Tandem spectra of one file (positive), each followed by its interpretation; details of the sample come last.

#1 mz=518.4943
108.081 | 35; 262.254 | 1000 C18H32N+; 263.257 | 184; 500.484 | 124 C34H62NO+; 501.484 | 46
Assignment: Composition C34H64NO2+; not identified further. Retention time: 518 s.

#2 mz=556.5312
95.086 | 53 C7H11+; 253.219 | 137 C16H29O2+; 254.286 | 61 C17H36N+; 266.286 | 194 C18H36N+; 270.244 | 112 C16H32NO2+; 284.296 | 361 C18H38NO+; 285.300 | 74; 302.307 | 84 C18H40NO2+; 518.494 | 80; 520.509 | 158 C34H66NO2+; 521.516 | 56; 536.505 | 883; 537.508 | 312; 538.521 | 1000 C34H68NO3+; 539.523 | 307; 540.524 | 54; 554.514 | 96; 556.532 | 483 C34H70NO4+ (precursor)
Assignment: C34H70NO4+; most likely C34H69NO4 as [M+H]+. No structure assigned. Class: Sphingolipids. Retention time: 502 s.

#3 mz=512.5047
81.070 | 112 C6H9+; 83.085 | 80 C6H11+; 95.085 | 134 C7H11+; 97.101 | 106 C7H13+; 176.959 | 73; 240.269 | 134 C16H34N+; 242.248 | 320 C15H32NO+; 252.270 | 210 C17H34N+; 270.280 | 278 C17H36NO+; 288.290 | 89 C17H38NO2+; 475.450 | 137; 476.464 | 107; 492.479 | 445; 493.486 | 145; 494.496 | 1000 C32H64NO2+; 495.511 | 199; 509.223 | 74; 512.510 | 169 C32H66NO3+ (precursor)
Assignment: C32H66NO3+; most likely C32H65NO3 as [M+H]+. No structure assigned. Class: Sphingolipids. Retention time: 505 s.

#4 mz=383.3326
83.049 | 126 C5H7O+; 95.086 | 45 C7H11+; 97.065 | 231 C6H9O+; 119.086 | 135 C9H11+; 133.102 | 47 C10H13+; 145.102 | 45 C11H13+; 157.103 | 37 C12H13+; 159.117 | 44 C12H15+; 171.116 | 53 C13H15+; 189.164 | 49 C14H21+; 287.275 | 81 C21H35+; 299.274 | 70 C22H35+; 301.290 | 260 C22H37+; 302.291 | 42; 325.291 | 511 C24H37+; 326.294 | 102; 365.324 | 84 C27H41+; 383.332 | 1000 C27H43O+ (precursor)
Assignment: Composition C27H43O+; not identified further. Class: Steroids and steroid derivatives. Retention time: 506 s.

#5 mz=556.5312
253.216 | 75 C16H29O2+; 254.248 | 52 C16H32NO+; 254.285 | 56 C17H36N+; 266.285 | 203 C18H36N+; 270.243 | 57 C16H32NO2+; 284.296 | 349 C18H38NO+; 285.298 | 70; 302.307 | 86 C18H40NO2+; 518.492 | 47; 520.508 | 169 C34H66NO2+; 521.510 | 52; 536.505 | 505; 537.507 | 202; 538.520 | 1000 C34H68NO3+; 539.524 | 289; 540.527 | 49; 554.515 | 53; 556.530 | 478 C34H70NO4+ (precursor)
Assignment: C34H70NO4+; most likely C34H69NO4 as [M+H]+. No structure assigned. Class: Sphingolipids. Retention time: 501 s.

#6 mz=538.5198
252.269 | 68 C17H34N+; 264.269 | 1000 C18H34N+; 265.272 | 186; 282.280 | 142 C18H36NO+; 490.498 | 30; 502.499 | 68 C34H64NO+; 520.509 | 348 C34H66NO2+; 521.513 | 117
Assignment: Cer 18:1;O2/16:0, C34H67NO3, [M+H]+; ceramide by its class-specific fragments. Double-bond positions are not determined. Retention time: 528 s.

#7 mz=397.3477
83.087 | 109 C6H11+; 95.087 | 17; 97.065 | 174 C6H9O+; 109.065 | 210 C7H9O+; 110.069 | 17; 119.082 | 18; 121.104 | 25; 123.078 | 24; 125.132 | 161 C9H17+; 129.071 | 14 C10H9+; 149.135 | 26; 177.127 | 22 C12H17O+; 197.134 | 19 C15H17+; 271.203 | 14; 272.207 | 16; 327.259 | 13; 395.327 | 18; 397.346 | 1000 C28H45O+ (precursor)
Assignment: C28H45O+; most likely C28H44O as [M+H]+. No structure assigned. Class: Steroids and steroid derivatives. Retention time: 521 s.
Candidates for C28H44O [M+H]+, with the chance of each: CC(C)C(C)C=CC(C)C1CCC2C3CCC4=CC(=O)CCC4(C)C3CCC12C: 0.45; CCC(C=CCC1CCC2C3CCC4=CC(=O)CCC4(C)C3CCC12C)C(C)C: 0.07; CC(C)=CCCC(C)(C)C1CCC2C3CCC4=CC(=O)CCC4(C)C3CCC21C: 0.04; none of these: 0.44

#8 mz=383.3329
83.049 | 119 C5H7O+; 95.086 | 86 C7H11+; 97.065 | 225 C6H9O+; 109.102 | 42 C8H13+; 119.086 | 135 C9H11+; 145.102 | 43 C11H13+; 159.117 | 38 C12H15+; 175.113 | 56 C12H15O+; 189.163 | 38; 193.196 | 42 C14H25+; 287.275 | 85 C21H35+; 299.278 | 51; 301.290 | 315 C22H37+; 302.292 | 41; 325.290 | 527 C24H37+; 326.294 | 86; 365.322 | 88 C27H41+; 383.333 | 1000 C27H43O+ (precursor)
Assignment: Composition C27H43O+; not identified further. Class: Steroids and steroid derivatives. Retention time: 504 s.

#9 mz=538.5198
252.268 | 57 C17H34N+; 264.269 | 1000 C18H34N+; 265.272 | 151; 282.280 | 135 C18H36NO+; 502.497 | 47 C34H64NO+; 520.510 | 315 C34H66NO2+; 521.514 | 100
Assignment: [M+H]+ of Cer 18:1;O2/16:0, C34H67NO3 (rule-based lipid annotation). Retention time: 527 s.

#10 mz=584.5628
83.085 | 44; 95.086 | 70 C7H11+; 97.101 | 37; 268.264 | 55 C17H34NO+; 268.300 | 81 C18H38N+; 280.301 | 233 C19H38N+; 281.304 | 52; 298.312 | 388 C19H40NO+; 299.314 | 81; 316.324 | 67; 548.538 | 126; 549.542 | 47; 564.534 | 112; 565.538 | 66; 566.552 | 1000 C36H72NO3+; 567.556 | 316; 568.560 | 56; 584.561 | 698
Assignment: C36H74NO4+; most likely C36H73NO4 as [M+H]+. No structure assigned. Class: Sphingolipids. Retention time: 529 s.

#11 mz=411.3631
81.070 | 33 C6H9+; 83.049 | 29 C5H7O+; 83.084 | 25; 95.084 | 36; 97.064 | 287 C6H9O+; 109.065 | 300 C7H9O+; 109.100 | 26; 111.115 | 36; 121.101 | 33 C9H13+; 123.081 | 52 C8H11O+; 135.117 | 25 C10H15+; 199.151 | 26; 271.208 | 25 C19H27O+; 273.220 | 27 C19H29O+; 299.240 | 32; 313.253 | 63 C22H33O+; 393.353 | 24 C29H45+; 411.363 | 1000 C29H47O+ (precursor)
Assignment: C29H47O+; most likely C29H46O as [M+H]+. No structure assigned. Class: Steroids and steroid derivatives. Retention time: 524 s.
Candidates for C29H46O [M+H]+, with the chance of each: Stigmasta-4,22-dien-3-one, CCC(C=CC(C)C1CCC2C3CCC4=CC(=O)CCC4(C)C3CCC12C)C(C)C: 0.21; C=C(CCC(C)C1CCC2C3CCC4=CC(=O)CCC4(C)C3CCC12C)C(C)CC: 0.03; none of these: 0.76

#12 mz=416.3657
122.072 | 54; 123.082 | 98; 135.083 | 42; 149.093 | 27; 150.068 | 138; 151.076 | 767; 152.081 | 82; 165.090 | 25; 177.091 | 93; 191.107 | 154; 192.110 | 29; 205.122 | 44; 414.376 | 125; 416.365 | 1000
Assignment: No confident match or formula. Retention time: 527 s.

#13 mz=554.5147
83.085 | 59 C6H11+; 95.087 | 74 C7H11+; 97.100 | 65; 253.217 | 206 C16H29O2+; 254.284 | 62 C17H36N+; 266.285 | 154 C18H36N+; 267.288 | 73; 268.266 | 59; 270.244 | 111 C16H32NO2+; 284.296 | 245 C18H38NO+; 302.308 | 63; 308.298 | 47 C20H38NO+; 518.496 | 70 C34H64NO2+; 536.504 | 1000 C34H66NO3+; 537.508 | 323; 538.518 | 284; 539.528 | 63; 554.515 | 145 C34H68NO4+ (precursor)
Assignment: C34H68NO4+; most likely C34H67NO4 as [M+H]+. No structure assigned. Class: Sphingolipids. Retention time: 503 s.

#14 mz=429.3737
95.085 | 155 C7H11+; 115.058 | 74; 130.071 | 72; 137.098 | 149 C9H13O+; 148.088 | 85; 149.132 | 99 C11H17+; 151.075 | 119 C9H11O2+; 163.113 | 378 C11H15O+; 165.092 | 930 C10H13O2+; 166.092 | 97; 177.091 | 198 C11H13O2+; 189.092 | 174 C12H13O2+; 205.119 | 144; 219.139 | 95 C14H19O2+; 383.364 | 83; 421.828 | 74; 427.393 | 156; 429.373 | 1000 C29H49O2+ (precursor)
Assignment: Composition C29H49O2+; not identified further. Retention time: 510 s.

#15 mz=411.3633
81.069 | 24 C6H9+; 83.084 | 31; 95.088 | 23; 97.065 | 274 C6H9O+; 97.101 | 28 C7H13+; 109.065 | 263 C7H9O+; 109.101 | 35 C8H13+; 121.065 | 24 C8H9O+; 123.080 | 43 C8H11O+; 123.116 | 21 C9H15+; 133.101 | 29 C10H13+; 147.119 | 23; 177.128 | 32 C12H17O+; 271.207 | 23 C19H27O+; 299.237 | 48 C21H31O+; 313.252 | 75 C22H33O+; 393.347 | 36; 411.363 | 1000 C29H47O+ (precursor)
Assignment: C29H47O+; most likely C29H46O as [M+H]+. No structure assigned. Class: Steroids and steroid derivatives. Retention time: 525 s.
Candidates for C29H46O [M+H]+, with the chance of each: Stigmasta-4,22-dien-3-one, CCC(C=CC(C)C1CCC2C3CCC4=CC(=O)CCC4(C)C3CCC12C)C(C)C: 0.21; C=C(CCC(C)C1CCC2C3CCC4=CC(=O)CCC4(C)C3CCC12C)C(C)CC: 0.03; none of these: 0.76

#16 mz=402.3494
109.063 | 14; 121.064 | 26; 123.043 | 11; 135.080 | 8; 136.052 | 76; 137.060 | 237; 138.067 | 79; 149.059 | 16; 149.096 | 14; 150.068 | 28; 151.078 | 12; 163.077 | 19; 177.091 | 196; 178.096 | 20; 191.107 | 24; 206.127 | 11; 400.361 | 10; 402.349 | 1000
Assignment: Not annotated. Retention time: 511 s.

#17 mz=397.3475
81.070 | 31 C6H9+; 83.048 | 19; 83.084 | 104; 93.068 | 15; 97.065 | 195 C6H9O+; 109.064 | 157 C7H9O+; 125.133 | 182 C9H17+; 126.137 | 14; 171.116 | 14; 177.130 | 18; 185.129 | 14; 217.200 | 14; 255.219 | 17; 271.211 | 17; 272.207 | 15; 327.269 | 20 C23H35O+; 395.332 | 143; 397.346 | 1000 C28H45O+ (precursor)
Assignment: C28H45O+; most likely C28H44O as [M+H]+. No structure assigned. Class: Steroids and steroid derivatives. Retention time: 519 s.
Candidates for C28H44O [M+H]+, with the chance of each: CC(C)C(C)C=CC(C)C1CCC2C3CCC4=CC(=O)CCC4(C)C3CCC12C: 0.45; CCC(C=CCC1CCC2C3CCC4=CC(=O)CCC4(C)C3CCC12C)C(C)C: 0.07; C=CC(C)CCCC(C)C1CCC2C3CCC4=CC(=O)CCC4(C)C3CCC12C: 0.05; none of these: 0.43

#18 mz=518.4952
262.254 | 1000 C18H32N+; 263.256 | 176; 500.484 | 132 C34H62NO+; 501.488 | 33
Assignment: Composition C34H64NO2+; not identified further. Class: Sphingolipids. Retention time: 518 s.

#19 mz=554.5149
81.070 | 45 C6H9+; 95.085 | 39; 253.216 | 171 C16H29O2+; 254.285 | 72 C17H36N+; 266.285 | 166 C18H36N+; 268.265 | 38; 270.243 | 122 C16H32NO2+; 284.297 | 232 C18H38NO+; 285.299 | 44; 302.305 | 57 C18H40NO2+; 308.297 | 41 C20H38NO+; 518.493 | 108 C34H64NO2+; 520.509 | 76; 536.503 | 1000 C34H66NO3+; 537.507 | 345; 538.519 | 467; 539.522 | 118; 554.514 | 128 C34H68NO4+ (precursor)
Assignment: C34H68NO4+; most likely C34H67NO4 as [M+H]+. No structure assigned. Class: Sphingolipids. Retention time: 502 s.

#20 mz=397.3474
81.069 | 22 C6H9+; 83.048 | 20; 83.085 | 64 C6H11+; 97.065 | 208 C6H9O+; 109.065 | 163 C7H9O+; 110.068 | 10; 119.085 | 20; 121.100 | 10; 125.133 | 175 C9H17+; 126.135 | 9; 151.152 | 9; 157.102 | 9 C12H13+; 175.152 | 10; 271.205 | 22; 273.224 | 8; 327.267 | 20; 395.332 | 23; 397.346 | 1000 C28H45O+ (precursor)
Assignment: C28H45O+; most likely C28H44O as [M+H]+. No structure assigned. Class: Steroids and steroid derivatives. Retention time: 520 s.
Candidates for C28H44O [M+H]+, with the chance of each: CC(C)C(C)C=CC(C)C1CCC2C3CCC4=CC(=O)CCC4(C)C3CCC12C: 0.45; CCC(C=CCC1CCC2C3CCC4=CC(=O)CCC4(C)C3CCC12C)C(C)C: 0.07; C=CC(C)CCCC(C)C1CCC2C3CCC4=CC(=O)CCC4(C)C3CCC12C: 0.05; none of these: 0.43

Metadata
Source: Homo sapiens
MS platform: maXis
Material: feces (swab extract)
Extract: 90% ethanol
Title: AMG 500 09202016
Keywords: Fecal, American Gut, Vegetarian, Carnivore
